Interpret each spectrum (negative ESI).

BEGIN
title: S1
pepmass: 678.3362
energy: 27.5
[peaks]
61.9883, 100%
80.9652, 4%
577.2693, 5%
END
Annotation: Not annotated.

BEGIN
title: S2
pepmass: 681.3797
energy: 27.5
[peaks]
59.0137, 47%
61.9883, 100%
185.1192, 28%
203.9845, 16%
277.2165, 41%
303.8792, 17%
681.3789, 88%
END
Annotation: Unknown.

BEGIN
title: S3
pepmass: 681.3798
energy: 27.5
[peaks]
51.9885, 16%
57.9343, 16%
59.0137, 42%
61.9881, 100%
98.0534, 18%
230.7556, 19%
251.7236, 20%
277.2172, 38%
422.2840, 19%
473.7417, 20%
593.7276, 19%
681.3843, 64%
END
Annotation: Unknown.

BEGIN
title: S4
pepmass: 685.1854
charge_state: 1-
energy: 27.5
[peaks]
59.0138, 21% C2H3O2-
71.0138, 25% C3H3O2-
73.0295, 17% C3H5O2-
85.0296, 87% C4H5O2-
87.0088, 100% C3H3O3-
95.0140, 24% C5H3O2-
97.0296, 27% C5H5O2-
111.0089, 29% C5H3O3-
113.0246, 43% C5H5O3-
139.0039, 28%
157.0144, 27% C6H5O5-
175.0248, 49% C6H7O6-
217.0353, 36% C8H9O7-
303.0721, 24% C12H15O9-
345.0826, 19% C14H17O10-
521.1144, 27% C20H25O16-
667.1730, 22% C26H35O20- loss of H2O
685.1849, 43% C26H37O21- precursor
END
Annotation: C26H37O21-; most likely C26H38O21 as [M-H]-. No structure assigned. Class: Organooxygen compounds.

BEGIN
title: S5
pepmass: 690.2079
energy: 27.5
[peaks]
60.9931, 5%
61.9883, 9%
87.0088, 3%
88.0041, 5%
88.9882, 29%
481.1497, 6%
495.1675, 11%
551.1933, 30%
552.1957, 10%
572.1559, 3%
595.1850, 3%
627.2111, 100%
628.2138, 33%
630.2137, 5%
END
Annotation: Not annotated.

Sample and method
Organism listed for the study: Pithecellobium dulce
Acquired on: Q Exactive
Title: Reference metabolome of Pithecellobium dulce, several tissues, redundant spectra removed
